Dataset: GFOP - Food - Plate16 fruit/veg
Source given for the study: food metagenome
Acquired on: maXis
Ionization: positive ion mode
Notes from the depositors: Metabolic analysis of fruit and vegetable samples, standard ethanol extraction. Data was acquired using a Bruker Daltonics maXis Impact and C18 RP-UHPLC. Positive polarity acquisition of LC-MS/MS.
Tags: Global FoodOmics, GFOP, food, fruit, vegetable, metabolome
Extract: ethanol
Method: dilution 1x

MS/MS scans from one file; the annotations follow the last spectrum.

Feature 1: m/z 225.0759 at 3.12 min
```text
	m/z = 207.066; int = 24; annotation = C11H11O4+ (H2O lost)
	m/z = 192.041; int = 54; annotation = C10H8O4+•
	m/z = 179.070; int = 22; annotation = C10H11O3+ (CH2O2 lost)
	m/z = 177.019; int = 12; annotation = C9H5O4+ (C2H8O lost)
	m/z = 175.039; int = 51; annotation = C10H7O3+ (CH6O2 lost)
	m/z = 164.047; int = 26; annotation = C9H8O3+•
	m/z = 157.040; int = 15
	m/z = 149.023; int = 57; annotation = C8H5O3+ (C3H8O2 lost)
	m/z = 148.049; int = 8
	m/z = 147.044; int = 100; annotation = C9H7O2+ coumaroyl acylium
	m/z = 146.035; int = 10
	m/z = 136.052; int = 11
	m/z = 135.044; int = 13; annotation = C8H7O2+ (C3H6O3 lost)
	m/z = 132.020; int = 19
	m/z = 121.028; int = 11; annotation = C7H5O2+
	m/z = 119.049; int = 69; annotation = C8H7O+
	m/z = 118.041; int = 21; annotation = C8H6O+•
	m/z = 91.054; int = 37; annotation = C7H7+ benzyl/tropylium
```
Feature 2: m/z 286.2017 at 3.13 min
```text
	m/z = 286.202; int = 100; annotation = C15H28NO4+ (precursor)
	m/z = 269.197; int = 11
	m/z = 268.191; int = 65; annotation = C15H26NO3+ (H2O lost)
	m/z = 250.184; int = 10
	m/z = 232.173; int = 4
	m/z = 226.179; int = 8
	m/z = 208.167; int = 4
	m/z = 201.055; int = 7
	m/z = 197.174; int = 5
	m/z = 196.170; int = 27; annotation = C12H22NO+ (C3H6O3 lost)
	m/z = 195.160; int = 9
	m/z = 178.158; int = 11
	m/z = 166.159; int = 19; annotation = C11H20N+
	m/z = 137.133; int = 4
	m/z = 135.044; int = 6; annotation = C8H7O2+
	m/z = 100.075; int = 6; annotation = C5H10NO+
	m/z = 95.085; int = 5; annotation = C7H11+
	m/z = 81.070; int = 4; annotation = C6H9+
```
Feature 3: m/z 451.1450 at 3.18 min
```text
	m/z = 449.136; int = 7
	m/z = 271.083; int = 12
	m/z = 205.072; int = 10
	m/z = 187.131; int = 8
	m/z = 187.061; int = 6
	m/z = 153.021; int = 7
	m/z = 151.115; int = 8
	m/z = 151.040; int = 11; annotation = C8H7O3+
	m/z = 145.050; int = 41; annotation = C6H9O4+
	m/z = 128.044; int = 8
	m/z = 127.038; int = 100; annotation = C6H7O3+
	m/z = 123.117; int = 7; annotation = C9H15+
	m/z = 115.039; int = 6; annotation = C5H7O3+
	m/z = 109.028; int = 18; annotation = C6H5O2+
	m/z = 103.038; int = 18; annotation = C4H7O3+
	m/z = 99.044; int = 18; annotation = C5H7O2+
	m/z = 97.029; int = 16; annotation = C5H5O2+
	m/z = 85.026; int = 11
```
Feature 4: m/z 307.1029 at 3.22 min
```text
	m/z = 145.050; int = 21; annotation = C6H9O4+
	m/z = 137.060; int = 4; annotation = C8H9O2+
	m/z = 128.044; int = 7
	m/z = 127.038; int = 100; annotation = C6H7O3+
	m/z = 109.028; int = 26; annotation = C6H5O2+
	m/z = 103.038; int = 30; annotation = C4H7O3+
	m/z = 100.048; int = 5
	m/z = 99.045; int = 36; annotation = C5H7O2+
	m/z = 97.029; int = 23; annotation = C5H5O2+
	m/z = 87.008; int = 6; annotation = C3H3O3+
	m/z = 85.029; int = 22; annotation = C4H5O2+
	m/z = 81.033; int = 10; annotation = C5H5O+
```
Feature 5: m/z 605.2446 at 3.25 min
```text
	m/z = 264.131; int = 16
	m/z = 263.128; int = 85; annotation = C15H19O4+
	m/z = 246.120; int = 13
	m/z = 245.117; int = 75; annotation = C15H17O3+
	m/z = 234.120; int = 16
	m/z = 233.117; int = 100; annotation = C14H17O3+
	m/z = 227.107; int = 12; annotation = C15H15O2+
	m/z = 217.122; int = 14; annotation = C14H17O2+
	m/z = 216.110; int = 9
	m/z = 215.107; int = 52; annotation = C14H15O2+
	m/z = 203.107; int = 14; annotation = C13H15O2+
	m/z = 199.112; int = 9; annotation = C14H15O+
	m/z = 189.127; int = 4; annotation = C13H17O+
	m/z = 188.115; int = 7
	m/z = 187.112; int = 48; annotation = C13H15O+
	m/z = 173.096; int = 10; annotation = C12H13O+
	m/z = 136.084; int = 6
	m/z = 135.080; int = 64; annotation = C9H11O+
```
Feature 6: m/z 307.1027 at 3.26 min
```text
	m/z = 213.049; int = 5
	m/z = 163.056; int = 5
	m/z = 149.056; int = 4
	m/z = 145.049; int = 23; annotation = C6H9O4+
	m/z = 137.063; int = 5
	m/z = 128.040; int = 7
	m/z = 127.040; int = 100; annotation = C6H7O3+
	m/z = 123.044; int = 5; annotation = C7H7O2+
	m/z = 121.100; int = 6
	m/z = 119.087; int = 5
	m/z = 109.028; int = 27; annotation = C6H5O2+
	m/z = 105.068; int = 5
	m/z = 103.039; int = 42; annotation = C4H7O3+
	m/z = 99.044; int = 56; annotation = C5H7O2+
	m/z = 97.029; int = 19
	m/z = 97.014; int = 4
	m/z = 85.028; int = 46; annotation = C4H5O2+
	m/z = 81.034; int = 12; annotation = C5H5O+
```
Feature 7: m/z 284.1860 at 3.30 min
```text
	m/z = 284.185; int = 7; annotation = C15H26NO4+ (precursor)
	m/z = 268.189; int = 7
	m/z = 267.179; int = 14
	m/z = 266.175; int = 100; annotation = C15H24NO3+ (H2O lost)
	m/z = 224.164; int = 11; annotation = C13H22NO2+ (C2H4O2 lost)
	m/z = 194.154; int = 22; annotation = C12H20NO+ (C3H6O3 lost)
	m/z = 166.159; int = 18; annotation = C11H20N+
	m/z = 165.151; int = 12
	m/z = 164.143; int = 11; annotation = C11H18N+
	m/z = 150.128; int = 5; annotation = C10H16N+
	m/z = 108.080; int = 9; annotation = C7H10N+
```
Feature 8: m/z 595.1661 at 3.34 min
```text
	m/z = 559.145; int = 28; annotation = C27H27O13+ (2 H2O lost)
	m/z = 541.135; int = 33; annotation = C27H25O12+ (3 H2O lost)
	m/z = 481.114; int = 31; annotation = C25H21O10+
	m/z = 475.121; int = 27; annotation = C23H23O11+
	m/z = 457.113; int = 97; annotation = C23H21O10+
	m/z = 439.103; int = 67
	m/z = 427.103; int = 47; annotation = C22H19O9+
	m/z = 421.092; int = 60
	m/z = 409.093; int = 67
	m/z = 403.082; int = 36
	m/z = 391.082; int = 44
	m/z = 379.082; int = 97
	m/z = 355.082; int = 67; annotation = C19H15O7+
	m/z = 349.071; int = 28
	m/z = 337.071; int = 69; annotation = C19H13O6+
	m/z = 325.071; int = 100; annotation = C18H13O6+
	m/z = 307.061; int = 27; annotation = C18H11O5+
	m/z = 295.061; int = 28; annotation = C17H11O5+
```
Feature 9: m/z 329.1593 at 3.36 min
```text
	m/z = 167.107; int = 52; annotation = C10H15O2+
	m/z = 165.093; int = 12
	m/z = 149.096; int = 34; annotation = C10H13O+
	m/z = 145.050; int = 13
	m/z = 139.111; int = 11; annotation = C9H15O+
	m/z = 137.096; int = 32; annotation = C9H13O+
	m/z = 131.085; int = 19; annotation = C10H11+
	m/z = 127.039; int = 16; annotation = C6H7O3+
	m/z = 121.100; int = 81; annotation = C9H13+
	m/z = 119.084; int = 18
	m/z = 109.028; int = 13; annotation = C6H5O2+
	m/z = 107.086; int = 100; annotation = C8H11+
	m/z = 107.049; int = 12; annotation = C7H7O+
	m/z = 105.070; int = 22; annotation = C8H9+
	m/z = 97.027; int = 24
	m/z = 93.069; int = 41; annotation = C7H9+
	m/z = 91.054; int = 13; annotation = C7H7+
	m/z = 85.029; int = 33; annotation = C4H5O2+
```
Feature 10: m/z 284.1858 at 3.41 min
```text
	m/z = 284.186; int = 9; annotation = C15H26NO4+ (precursor)
	m/z = 268.190; int = 22
	m/z = 267.178; int = 14
	m/z = 266.175; int = 100; annotation = C15H24NO3+ (H2O lost)
	m/z = 224.165; int = 10; annotation = C13H22NO2+ (C2H4O2 lost)
	m/z = 208.168; int = 4
	m/z = 196.170; int = 16; annotation = C12H22NO+ (C3H4O3 lost)
	m/z = 195.160; int = 7
	m/z = 194.154; int = 26; annotation = C12H20NO+ (C3H6O3 lost)
	m/z = 178.160; int = 5; annotation = C12H20N+
	m/z = 166.159; int = 23; annotation = C11H20N+
	m/z = 165.150; int = 11
	m/z = 164.144; int = 11; annotation = C11H18N+
	m/z = 150.128; int = 6; annotation = C10H16N+
	m/z = 108.081; int = 11; annotation = C7H10N+
	m/z = 100.075; int = 4; annotation = C5H10NO+
	m/z = 95.086; int = 4; annotation = C7H11+
```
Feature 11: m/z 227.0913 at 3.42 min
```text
	m/z = 181.085; int = 12; annotation = C10H13O3+ (CH2O2 lost)
	m/z = 168.073; int = 6
	m/z = 167.070; int = 100; annotation = C9H11O3+ (C2H4O2 lost)
	m/z = 155.071; int = 7; annotation = C8H11O3+ (C3H4O2 lost)
	m/z = 139.073; int = 5
	m/z = 137.058; int = 20
	m/z = 135.043; int = 5; annotation = C8H7O2+ (C3H8O3 lost)
	m/z = 109.065; int = 12; annotation = C7H9O+
```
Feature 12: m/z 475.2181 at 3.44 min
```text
	m/z = 473.236; int = 7
	m/z = 271.082; int = 6; annotation = C12H15O7+
	m/z = 187.060; int = 7; annotation = C8H11O5+
	m/z = 163.060; int = 15; annotation = C6H11O5+
	m/z = 151.111; int = 8; annotation = C10H15O+
	m/z = 146.052; int = 4
	m/z = 145.049; int = 56; annotation = C6H9O4+
	m/z = 128.042; int = 8
	m/z = 127.039; int = 100; annotation = C6H7O3+
	m/z = 123.117; int = 16; annotation = C9H15+
	m/z = 109.028; int = 12; annotation = C6H5O2+
	m/z = 103.039; int = 44; annotation = C4H7O3+
	m/z = 99.044; int = 12; annotation = C5H7O2+
	m/z = 97.028; int = 10; annotation = C5H5O2+
	m/z = 93.070; int = 29; annotation = C7H9+
	m/z = 85.029; int = 12; annotation = C4H5O2+
```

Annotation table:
1 (225.0759): C11H12O5, seen as [M+H]+. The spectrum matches Sinapic acid, COc1cc(C=CC(=O)O)cc(OC)c1O (MSI level 2).
2 (286.2017): The ion is C15H28NO4+. Confidence 0.98.
3 (451.1450): The ion is C18H27O13+.
4 (307.1029): The ion is C12H19O9+. Confidence 1.00.
Ranked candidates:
CC(O)(CC(=O)O)CC(=O)OCC1OC(O)C(O)C(O)C1O as [M+H-H2O]+, p=30%
OCC1=CC(O)C(O)C(OC2C(CO)OC(O)C(O)C2O)O1 as [M+H-H2O]+, p=4%
CC(=O)OCC1OC(OC2COC(=O)C2)C(O)C(O)C1O as [M+H]+ (in silico), p=4%
something else, p=62%
5 (605.2446): The ion is C27H41O15+.
6 (307.1027): The ion is C12H19O9+.
Ranked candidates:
CC(O)(CC(=O)O)CC(=O)OCC1OC(O)C(O)C(O)C1O as [M+H-H2O]+, p=30%
OCC1=CC(O)C(O)C(OC2C(CO)OC(O)C(O)C2O)O1 as [M+H-H2O]+, p=4%
CC(=O)OCC1OC(OC2COC(=O)C2)C(O)C(O)C1O as [M+H]+ (in silico), p=4%
something else, p=62%
7 (284.1860): The ion is C15H26NO4+. Confidence 0.99.
8 (595.1661): [M+H]+ of Vicenin 2 (C27H30O15); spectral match. O=c1cc(-c2ccc(O)cc2)oc2c(C3OC(CO)C(O)C(O)C3O)c(O)c(C3OC(CO)C(O)C(O)C3O)c(O)c12 The isomer 5,7-dihydroxy-3-(4-hydroxyphenyl)-6,8-bis[3,4,5-trihydroxy-6-(hydroxymethyl)oxan-2-yl]chromen-4-one (O=c1c(-c2ccc(O)cc2)coc2c(C3OC(CO)C(O)C(O)C3O)c(O)c(C3OC(CO)C(O)C(O)C3O)c(O)c12) fits about as well.
9 (329.1593): The ion is C16H25O7+.
10 (284.1858): The ion is C15H26NO4+.
11 (227.0913): Likely formula C11H14O5 ([M+H]+, ion C11H15O5+). Confidence 0.95.
12 (475.2181): The ion is C22H35O11+. Confidence 0.99.
